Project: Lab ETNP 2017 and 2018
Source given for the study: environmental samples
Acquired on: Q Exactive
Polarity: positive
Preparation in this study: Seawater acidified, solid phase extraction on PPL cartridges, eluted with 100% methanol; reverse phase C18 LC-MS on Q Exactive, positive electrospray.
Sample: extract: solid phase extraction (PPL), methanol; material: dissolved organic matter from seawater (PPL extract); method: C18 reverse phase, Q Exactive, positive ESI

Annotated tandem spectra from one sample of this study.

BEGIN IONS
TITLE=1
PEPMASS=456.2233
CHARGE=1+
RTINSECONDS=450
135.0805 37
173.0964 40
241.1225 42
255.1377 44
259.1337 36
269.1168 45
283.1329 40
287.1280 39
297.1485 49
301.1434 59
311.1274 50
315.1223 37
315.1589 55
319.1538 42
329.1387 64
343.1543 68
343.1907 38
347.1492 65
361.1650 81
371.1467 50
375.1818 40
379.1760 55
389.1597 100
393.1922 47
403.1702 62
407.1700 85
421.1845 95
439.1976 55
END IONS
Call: C22H34NO9+; most likely C22H30O9 as [M+NH4]+. No structure assigned. (p = 0.96).
Peaks:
- 135.0805 C9H11O+
- 173.0964 C12H13O+
- 241.1225 C16H17O2+
- 259.1337 C16H19O3+
- 297.1485 C19H21O3+
- 311.1274 C19H19O4+
- 315.1589 C19H23O4+
- 319.1538 C18H23O5+
- 329.1387 C19H21O5+
- 343.1543 C20H23O5+
- 343.1907 C21H27O4+
- 347.1492 C19H23O6+
- 361.1650 C20H25O6+ (C2H9NO3 lost)
- 375.1818 C21H27O6+ (CH7NO3 lost)
- 379.1760 C20H27O7+ (C2H7NO2 lost)
- 389.1597 C21H25O7+ (CH9NO2 lost)
- 393.1922 C21H29O7+ (CH5NO2 lost)
- 407.1700 C21H27O8+ (CH7NO lost)
- 421.1845 C22H29O8+ (H2O + NH3 lost)
- 439.1976 C22H31O9+ (NH3 lost)

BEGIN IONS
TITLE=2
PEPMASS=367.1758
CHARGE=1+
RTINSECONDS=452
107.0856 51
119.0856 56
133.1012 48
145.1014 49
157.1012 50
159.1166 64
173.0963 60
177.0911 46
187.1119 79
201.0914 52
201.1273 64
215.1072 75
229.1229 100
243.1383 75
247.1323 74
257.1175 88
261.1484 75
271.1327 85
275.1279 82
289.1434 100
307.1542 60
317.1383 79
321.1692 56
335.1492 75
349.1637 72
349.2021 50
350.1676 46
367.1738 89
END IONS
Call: The ion is C19H27O7+. (p = 1.00).
Peaks:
- 107.0856 C8H11+
- 119.0856 C9H11+
- 133.1012 C10H13+
- 145.1014 C11H13+
- 157.1012 C12H13+
- 159.1166 C12H15+
- 173.0963 C12H13O+
- 177.0911 C11H13O2+
- 187.1119 C13H15O+
- 201.0914 C13H13O2+
- 201.1273 C14H17O+
- 215.1072 C14H15O2+
- 229.1229 C15H17O2+
- 243.1383 C16H19O2+
- 247.1323 C15H19O3+
- 257.1175 C16H17O3+
- 261.1484 C16H21O3+
- 271.1327 C17H19O3+ (C2H8O4 lost)
- 275.1279 C16H19O4+ (C3H8O3 lost)
- 289.1434 C17H21O4+ (C2H6O3 lost)
- 307.1542 C17H23O5+ (C2H4O2 lost)
- 317.1383 C18H21O5+ (CH6O2 lost)
- 321.1692 C18H25O5+ (CH2O2 lost)
- 335.1492 C18H23O6+ (CH4O lost)
- 349.1637 C19H25O6+ (H2O lost)
- 367.1738 precursor

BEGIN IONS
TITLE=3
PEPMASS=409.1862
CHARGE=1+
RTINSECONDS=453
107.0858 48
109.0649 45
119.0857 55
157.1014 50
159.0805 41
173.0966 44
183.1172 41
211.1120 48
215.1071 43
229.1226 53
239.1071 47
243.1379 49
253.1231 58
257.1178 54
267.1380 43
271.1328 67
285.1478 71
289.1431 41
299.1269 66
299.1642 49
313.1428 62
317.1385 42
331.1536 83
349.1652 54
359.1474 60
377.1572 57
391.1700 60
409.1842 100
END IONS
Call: C21H29O8+; most likely C21H28O8 as [M+H]+. No structure assigned. (p = 0.96).
Peaks:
- 107.0858 C8H11+
- 109.0649 C7H9O+
- 119.0857 C9H11+
- 157.1014 C12H13+
- 159.0805 C11H11O+
- 173.0966 C12H13O+
- 183.1172 C14H15+
- 211.1120 C15H15O+
- 215.1071 C14H15O2+
- 229.1226 C15H17O2+
- 243.1379 C16H19O2+
- 257.1178 C16H17O3+
- 267.1380 C18H19O2+
- 271.1328 C17H19O3+
- 285.1478 C18H21O3+
- 289.1431 C17H21O4+
- 299.1269 C18H19O4+
- 299.1642 C19H23O3+
- 313.1428 C19H21O4+ (C2H8O4 lost)
- 317.1385 C18H21O5+ (C3H8O3 lost)
- 331.1536 C19H23O5+ (C2H6O3 lost)
- 349.1652 C19H25O6+ (C2H4O2 lost)
- 359.1474 C20H23O6+ (CH6O2 lost)
- 409.1842 precursor

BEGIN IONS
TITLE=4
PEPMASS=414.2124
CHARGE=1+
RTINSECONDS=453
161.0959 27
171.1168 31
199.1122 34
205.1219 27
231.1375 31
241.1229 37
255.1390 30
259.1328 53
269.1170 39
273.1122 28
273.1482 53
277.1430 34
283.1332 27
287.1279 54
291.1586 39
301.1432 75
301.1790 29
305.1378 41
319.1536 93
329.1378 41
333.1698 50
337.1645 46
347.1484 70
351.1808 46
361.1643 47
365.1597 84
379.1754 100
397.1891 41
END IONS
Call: C20H32NO8+; most likely C20H28O8 as [M+NH4]+. No structure assigned. (p = 0.95).
Peaks:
- 161.0959 C11H13O+
- 171.1168 C13H15+
- 199.1122 C14H15O+
- 205.1219 C13H17O2+
- 231.1375 C15H19O2+
- 255.1390 C17H19O2+
- 269.1170 C17H17O3+
- 273.1482 C17H21O3+
- 277.1430 C16H21O4+
- 283.1332 C18H19O3+
- 287.1279 C17H19O4+
- 291.1586 C17H23O4+
- 301.1432 C18H21O4+
- 301.1790 C19H25O3+
- 305.1378 C17H21O5+
- 319.1536 C18H23O5+ (C2H9NO3 lost)
- 329.1378 C19H21O5+ (CH11NO3 lost)
- 333.1698 C19H25O5+ (CH7NO3 lost)
- 337.1645 C18H25O6+ (C2H7NO2 lost)
- 347.1484 C19H23O6+ (CH9NO2 lost)
- 351.1808 C19H27O6+ (CH5NO2 lost)
- 361.1643 C20H25O6+ (2 H2O + NH3 lost)
- 365.1597 C19H25O7+ (CH7NO lost)
- 379.1754 C20H27O7+ (H2O + NH3 lost)

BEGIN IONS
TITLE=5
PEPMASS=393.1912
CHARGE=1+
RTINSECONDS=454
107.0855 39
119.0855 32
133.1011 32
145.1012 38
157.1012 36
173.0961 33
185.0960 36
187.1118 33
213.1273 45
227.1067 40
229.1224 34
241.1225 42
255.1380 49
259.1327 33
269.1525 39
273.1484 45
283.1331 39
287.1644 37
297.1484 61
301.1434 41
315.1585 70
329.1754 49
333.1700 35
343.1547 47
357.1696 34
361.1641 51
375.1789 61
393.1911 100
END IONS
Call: The ion is C21H29O7+. (p = 1.00).
Peaks:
- 107.0855 C8H11+
- 119.0855 C9H11+
- 133.1011 C10H13+
- 145.1012 C11H13+
- 157.1012 C12H13+
- 173.0961 C12H13O+
- 185.0960 C13H13O+
- 187.1118 C13H15O+
- 213.1273 C15H17O+
- 227.1067 C15H15O2+
- 229.1224 C15H17O2+
- 241.1225 C16H17O2+
- 255.1380 C17H19O2+
- 259.1327 C16H19O3+
- 269.1525 C18H21O2+
- 273.1484 C17H21O3+
- 283.1331 C18H19O3+
- 287.1644 C18H23O3+
- 297.1484 C19H21O3+ (C2H8O4 lost)
- 301.1434 C18H21O4+ (C3H8O3 lost)
- 315.1585 C19H23O4+ (C2H6O3 lost)
- 329.1754 C20H25O4+ (CH2O2 + H2O lost)
- 333.1700 C19H25O5+ (C2H4O2 lost)
- 343.1547 C20H23O5+ (CH6O2 lost)
- 357.1696 C21H25O5+ (2 H2O lost)
- 361.1641 C20H25O6+ (CH4O lost)
- 375.1789 C21H27O6+ (H2O lost)
- 393.1911 precursor

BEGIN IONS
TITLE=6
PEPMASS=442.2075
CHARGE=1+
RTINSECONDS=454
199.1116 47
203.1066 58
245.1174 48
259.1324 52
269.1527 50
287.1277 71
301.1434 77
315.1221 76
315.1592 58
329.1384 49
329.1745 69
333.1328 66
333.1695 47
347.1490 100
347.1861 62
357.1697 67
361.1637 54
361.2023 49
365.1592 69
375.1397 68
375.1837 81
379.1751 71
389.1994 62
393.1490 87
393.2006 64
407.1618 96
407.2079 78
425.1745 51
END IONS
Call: C21H32NO9+; most likely C21H28O9 as [M+NH4]+. No structure assigned. (p = 0.96).
Peaks:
- 199.1116 C14H15O+
- 203.1066 C13H15O2+
- 245.1174 C15H17O3+
- 259.1324 C16H19O3+
- 269.1527 C18H21O2+
- 301.1434 C18H21O4+
- 315.1221 C18H19O5+
- 315.1592 C19H23O4+
- 329.1384 C19H21O5+
- 329.1745 C20H25O4+
- 333.1328 C18H21O6+
- 333.1695 C19H25O5+
- 347.1490 C19H23O6+ (C2H9NO3 lost)
- 347.1861 C20H27O5+ (CH5NO4 lost)
- 361.1637 C20H25O6+ (CH7NO3 lost)
- 365.1592 C19H25O7+ (C2H7NO2 lost)
- 379.1751 C20H27O7+ (CH5NO2 lost)

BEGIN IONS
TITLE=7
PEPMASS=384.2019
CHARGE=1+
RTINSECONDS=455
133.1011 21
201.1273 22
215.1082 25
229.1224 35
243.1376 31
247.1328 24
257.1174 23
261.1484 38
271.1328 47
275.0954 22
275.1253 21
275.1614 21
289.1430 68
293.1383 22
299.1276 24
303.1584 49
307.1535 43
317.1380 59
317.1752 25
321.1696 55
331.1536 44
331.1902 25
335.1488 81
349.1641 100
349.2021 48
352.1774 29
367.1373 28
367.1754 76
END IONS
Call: C19H30NO7+; most likely C19H26O7 as [M+NH4]+. No structure assigned. (p = 0.97).
Peaks:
- 133.1011 C10H13+
- 201.1273 C14H17O+
- 243.1376 C16H19O2+
- 247.1328 C15H19O3+
- 257.1174 C16H17O3+
- 261.1484 C16H21O3+
- 271.1328 C17H19O3+
- 289.1430 C17H21O4+ (C2H9NO3 lost)
- 293.1383 C16H21O5+ (C3H9NO2 lost)
- 299.1276 C18H19O4+ (CH11NO3 lost)
- 303.1584 C18H23O4+ (CH7NO3 lost)
- 307.1535 C17H23O5+ (C2H7NO2 lost)
- 317.1380 C18H21O5+ (CH9NO2 lost)
- 321.1696 C18H25O5+ (CH5NO2 lost)
- 331.1536 C19H23O5+ (2 H2O + NH3 lost)
- 335.1488 C18H23O6+ (CH7NO lost)
- 349.1641 C19H25O6+ (H2O + NH3 lost)
- 367.1754 C19H27O7+ (NH3 lost)

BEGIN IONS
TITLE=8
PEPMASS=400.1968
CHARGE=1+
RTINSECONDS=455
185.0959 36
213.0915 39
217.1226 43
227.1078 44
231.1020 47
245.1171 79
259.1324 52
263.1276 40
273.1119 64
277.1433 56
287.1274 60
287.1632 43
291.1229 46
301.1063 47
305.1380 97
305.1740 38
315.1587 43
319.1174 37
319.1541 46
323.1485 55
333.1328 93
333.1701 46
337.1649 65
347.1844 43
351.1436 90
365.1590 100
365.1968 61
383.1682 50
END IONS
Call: C19H30NO8+; most likely C19H26O8 as [M+NH4]+. No structure assigned. (p = 0.98).
Peaks:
- 185.0959 C13H13O+
- 213.0915 C14H13O2+
- 217.1226 C14H17O2+
- 259.1324 C16H19O3+
- 263.1276 C15H19O4+
- 273.1119 C16H17O4+
- 277.1433 C16H21O4+
- 287.1274 C17H19O4+
- 287.1632 C18H23O3+
- 291.1229 C16H19O5+
- 301.1063 C17H17O5+ (C2H13NO3 lost)
- 305.1380 C17H21O5+ (C2H9NO3 lost)
- 305.1740 C18H25O4+ (CH5NO4 lost)
- 319.1174 C17H19O6+ (C2H11NO2 lost)
- 319.1541 C18H23O5+ (CH7NO3 lost)
- 323.1485 C17H23O6+ (C2H7NO2 lost)
- 333.1328 C18H21O6+ (CH9NO2 lost)
- 337.1649 C18H25O6+ (CH5NO2 lost)
- 351.1436 C18H23O7+ (CH7NO lost)
- 365.1590 C19H25O7+ (H2O + NH3 lost)
- 383.1682 C19H27O8+ (NH3 lost)
